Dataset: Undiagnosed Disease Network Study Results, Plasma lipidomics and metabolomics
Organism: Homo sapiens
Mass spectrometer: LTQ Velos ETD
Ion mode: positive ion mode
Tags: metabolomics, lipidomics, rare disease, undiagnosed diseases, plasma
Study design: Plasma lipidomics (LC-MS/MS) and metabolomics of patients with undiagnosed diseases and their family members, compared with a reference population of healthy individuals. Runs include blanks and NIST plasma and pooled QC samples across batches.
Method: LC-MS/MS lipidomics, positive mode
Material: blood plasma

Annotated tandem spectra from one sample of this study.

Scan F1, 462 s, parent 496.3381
[104.1066, 470] <C5H14NO+>
[124.9997, 11]
[184.0729, 999] <C5H15NO4P+>
[258.1095, 28]
[313.2733, 34]
[478.3281, 114] <C24H49NO6P+>
[496.3389, 268] <precursor>
Identity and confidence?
Lipid: LPC 16:0 (C24H50NO7P, [M+H]+).

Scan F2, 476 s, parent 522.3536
[104.1066, 457] <C5H14NO+>
[124.9995, 10]
[184.0729, 999] <C5H15NO4P+>
[258.1094, 28]
[339.2885, 35]
[445.2699, 14]
[504.3435, 121] <C26H51NO6P+>
[522.3544, 236] <precursor>
Best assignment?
LPC 18:1, C26H52NO7P, [M+H]+; lysophosphatidylcholine by its class-specific fragments.

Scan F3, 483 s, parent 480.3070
[104.1066, 160] <C5H14NO+>
[124.9997, 16]
[155.0102, 38]
[181.0257, 45] <C5H10O5P+>
[184.0730, 64] <C5H15NO4P+>
[216.0621, 15]
[240.0992, 74] <C8H19NO5P+>
[265.2520, 31]
[308.2941, 81] <C20H38NO+>
[339.2885, 999] <C21H39O3+>
Best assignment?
Ion formula C23H47NO7P+; adduct and structure open. Likely class: Glycerophospholipids. (p = 1.00)

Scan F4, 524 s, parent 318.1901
[97.0644, 441] <C6H9O+>
[99.0436, 999] <C5H7O2+>
[101.0594, 123] <C5H9O2+>
[109.0645, 59] <C7H9O+>
[111.0436, 65] <C6H7O2+>
[113.0594, 118] <C6H9O2+>
[115.0750, 339] <C6H11O2+>
[123.0802, 96] <C8H11O+>
[141.0909, 93] <C8H13O2+>
[157.0855, 415] <C8H13O3+>
Identity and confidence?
Ion formula C15H28NO6+; adduct and structure open. (p = 0.99)

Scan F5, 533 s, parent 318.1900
[95.0851, 60] <C7H11+>
[97.0644, 376] <C6H9O+>
[99.0436, 999] <C5H7O2+>
[101.0594, 130] <C5H9O2+>
[113.0595, 99] <C6H9O2+>
[115.0750, 366] <C6H11O2+>
[141.0908, 85] <C8H13O2+>
[157.0856, 543] <C8H13O3+>
[169.0853, 68] <C9H13O3+>
[318.1896, 207] <precursor>
Best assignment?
Ion formula C15H28NO6+; adduct and structure open. (p = 0.99)

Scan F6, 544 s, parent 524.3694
[104.1067, 461] <C5H14NO+>
[124.9997, 14]
[184.0730, 999] <C5H15NO4P+>
[258.1097, 30]
[341.3047, 38]
[447.2867, 14]
[506.3600, 134] <C26H53NO6P+>
[524.3702, 294] <precursor>
Which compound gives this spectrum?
Lipid: LPC 18:0 (C26H54NO7P, [M+H]+).

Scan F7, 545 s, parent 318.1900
[97.0643, 384] <C6H9O+>
[99.0436, 999] <C5H7O2+>
[101.0591, 134] <C5H9O2+>
[113.0595, 121] <C6H9O2+>
[115.0749, 387] <C6H11O2+>
[123.0801, 83] <C8H11O+>
[141.0909, 92] <C8H13O2+>
[157.0855, 595] <C8H13O3+>
[169.0851, 73] <C9H13O3+>
[318.1898, 211] <precursor>
Best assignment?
Ion formula C15H28NO6+; adduct and structure open. (p = 0.99)

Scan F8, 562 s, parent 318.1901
[95.0848, 69] <C7H11+>
[97.0643, 421] <C6H9O+>
[99.0436, 999] <C5H7O2+>
[101.0594, 130] <C5H9O2+>
[109.0646, 50] <C7H9O+>
[113.0592, 96] <C6H9O2+>
[115.0750, 317] <C6H11O2+>
[123.0802, 78] <C8H11O+>
[141.0911, 68] <C8H13O2+>
[157.0855, 408] <C8H13O3+>
Identity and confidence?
Ion formula C15H28NO6+; adduct and structure open. (p = 0.99)

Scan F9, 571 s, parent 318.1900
[95.0853, 73] <C7H11+>
[97.0643, 486] <C6H9O+>
[99.0436, 999] <C5H7O2+>
[101.0593, 178] <C5H9O2+>
[113.0593, 125] <C6H9O2+>
[115.0750, 408] <C6H11O2+>
[123.0800, 79] <C8H11O+>
[141.0907, 101] <C8H13O2+>
[157.0855, 644] <C8H13O3+>
[318.1902, 214] <precursor>
Annotation?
Ion formula C15H28NO6+; adduct and structure open. (p = 0.99)

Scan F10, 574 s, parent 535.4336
[111.0438, 502] <C6H7O2+>
[115.0751, 164] <C6H11O2+>
[143.0701, 304] <C7H11O3+>
[391.3224, 131]
[457.4032, 422] <C31H53O2+>
[467.3876, 347] <C32H51O2+>
[485.3978, 384] <C32H53O3+>
[499.4134, 150] <C33H55O3+>
[517.4244, 479] <C33H57O4+>
[535.4349, 999] <precursor>
What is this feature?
Tentative composition C33H59O5+. (p = 0.75)

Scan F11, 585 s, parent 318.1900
[97.0643, 399] <C6H9O+>
[99.0436, 999] <C5H7O2+>
[101.0591, 152] <C5H9O2+>
[113.0594, 130] <C6H9O2+>
[115.0749, 409] <C6H11O2+>
[123.0803, 94] <C8H11O+>
[141.0905, 80] <C8H13O2+>
[157.0854, 595] <C8H13O3+>
[169.0853, 80] <C9H13O3+>
[318.1895, 224] <precursor>
What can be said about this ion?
Ion formula C15H28NO6+; adduct and structure open. (p = 0.99)

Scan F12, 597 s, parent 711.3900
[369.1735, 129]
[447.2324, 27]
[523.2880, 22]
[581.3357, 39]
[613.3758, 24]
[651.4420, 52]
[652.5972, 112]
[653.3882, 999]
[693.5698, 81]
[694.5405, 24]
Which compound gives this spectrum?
Unknown.
